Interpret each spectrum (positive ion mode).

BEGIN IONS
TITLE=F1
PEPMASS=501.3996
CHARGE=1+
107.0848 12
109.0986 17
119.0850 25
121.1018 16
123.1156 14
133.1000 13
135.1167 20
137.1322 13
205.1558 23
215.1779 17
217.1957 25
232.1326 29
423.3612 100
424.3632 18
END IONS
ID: Composition C32H53O4+; not identified further. Class: Prenol lipids. RT = 643 s.
Peaks: 107.0848 = C8H11+; 119.0850 = C9H11+; 121.1018 = C9H13+; 123.1156 = C9H15+; 133.1000 = C10H13+; 135.1167 = C10H15+; 137.1322 = C10H17+; 215.1779 = C16H23+; 217.1957 = C16H25+; 423.3612 = C30H47O+

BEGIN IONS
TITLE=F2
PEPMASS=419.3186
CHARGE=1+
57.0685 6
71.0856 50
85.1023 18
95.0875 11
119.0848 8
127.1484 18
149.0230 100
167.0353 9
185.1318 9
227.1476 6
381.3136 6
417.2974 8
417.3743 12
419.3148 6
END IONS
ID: Composition C26H43O4+; not identified further. RT = 676 s.
Peaks: 71.0856 = C5H11+; 119.0848 = C9H11+; 127.1484 = C9H19+; 149.0230 = C8H5O3+; 185.1318 = C14H17+; 419.3148 = C26H43O4+ precursor
Chance of each structure for C26H42O4 [M+H]+: 22% Maxacalcitol, C=C1C(=CC=C2CCCC3(C)C2CCC3C(C)OCCC(C)(C)O)CC(O)CC1O; 5% Diisononyl phthalate, CC(C)CCCCCCOC(=O)c1ccccc1C(=O)OCCCCCCC(C)C; 5% Octyl decyl phthalate, CCCCCCCCCCOC(=O)c1ccccc1C(=O)OCCCCCCCC; 68% not listed

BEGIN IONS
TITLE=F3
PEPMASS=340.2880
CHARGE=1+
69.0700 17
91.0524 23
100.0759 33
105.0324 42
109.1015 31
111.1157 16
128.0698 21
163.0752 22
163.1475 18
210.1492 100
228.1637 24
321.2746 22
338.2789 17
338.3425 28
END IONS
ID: Composition C20H38NO3+; not identified further. RT = 586 s.
Peaks: 69.0700 = C5H9+; 100.0759 = C5H10NO+; 105.0324 = C7H5O+; 109.1015 = C8H13+; 111.1157 = C8H15+; 128.0698 = C6H10NO2+; 163.0752 = C10H11O2+; 163.1475 = C12H19+; 210.1492 = C12H20NO2+

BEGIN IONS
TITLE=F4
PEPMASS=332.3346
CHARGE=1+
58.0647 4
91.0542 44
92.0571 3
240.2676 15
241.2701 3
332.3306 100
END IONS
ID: Benzyl-dimethyl-tetradecylammonium, CCCCCCCCCCCCCC[N+](C)(C)Cc1ccccc1 or a close isomer (C23H42N, [M]+). RT = 725 s.
Peaks: 58.0647 = C3H8N+; 91.0542 = C7H7+; 240.2676 = C16H34N+; 332.3306 = C23H42N+ precursor
Chance of each structure for C23H42N [M]+: 97% Benzyl-dimethyl-tetradecylammonium, CCCCCCCCCCCCCC[N+](C)(C)Cc1ccccc1; 3% not listed

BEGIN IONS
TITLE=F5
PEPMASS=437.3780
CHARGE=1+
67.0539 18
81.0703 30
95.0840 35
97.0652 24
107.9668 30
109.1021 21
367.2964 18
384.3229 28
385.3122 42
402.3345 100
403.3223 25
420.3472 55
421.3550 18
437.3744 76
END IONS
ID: Composition C26H49N2O3+; not identified further. RT = 636 s.
Peaks: 67.0539 = C5H7+; 81.0703 = C6H9+; 97.0652 = C6H9O+; 367.2964 = C21H39N2O3+; 384.3229 = C26H42NO+; 402.3345 = C26H44NO2+; 420.3472 = C26H46NO3+; 421.3550 = C26H47NO3+•; 437.3744 = C26H49N2O3+ precursor

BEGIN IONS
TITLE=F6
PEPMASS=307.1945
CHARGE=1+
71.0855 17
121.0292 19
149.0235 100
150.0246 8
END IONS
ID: Likely formula C18H26O4 ([M+H]+, ion C18H27O4+). RT = 588 s.
Peaks: 71.0855 = C5H11+; 121.0292 = C7H5O2+; 149.0235 = C8H5O3+
Chance of each structure for C18H26O4 [M+H]+: 29% Dipentyl phthalate, CCCCCOC(=O)c1ccccc1C(=O)OCCCCC; 71% not listed

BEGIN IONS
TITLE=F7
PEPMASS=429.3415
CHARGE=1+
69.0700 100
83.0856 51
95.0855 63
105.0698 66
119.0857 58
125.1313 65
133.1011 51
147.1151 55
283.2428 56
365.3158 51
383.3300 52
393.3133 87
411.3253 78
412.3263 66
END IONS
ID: Composition C28H45O3+; not identified further. RT = 653 s.
Peaks: 69.0700 = C5H9+; 83.0856 = C6H11+; 95.0855 = C7H11+; 105.0698 = C8H9+; 119.0857 = C9H11+; 125.1313 = C9H17+; 133.1011 = C10H13+; 283.2428 = C21H31+; 383.3300 = C27H43O+; 393.3133 = C28H41O+; 411.3253 = C28H43O2+
Chance of each structure for C28H44O3 [M+H]+: 16% Ergosterol peroxide, CC(C)C(C)C=CC(C)C1CCC2C1(C)CCC1C23C=CC2(CC(O)CCC12C)OO3; 5% 3beta,5alpha-dihydroxyergosta-7,22-dien-6-one, CC(C)C(C)C=CC(C)C1CCC2C3=CC(=O)C4(O)CC(O)CCC4(C)C3CCC21C; 4% CC(C)C(C)C=CC(C)C1CCC2C(=CC3OOCC4=C3CC(O)CC4)CCCC21C; 75% not listed

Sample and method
Mass spectrometer: Xevo G2 Q-Tof
Treatment: SAHA (HDAC inhibitor)
Run type: medium control
Data set: Stachybotrys at
Repository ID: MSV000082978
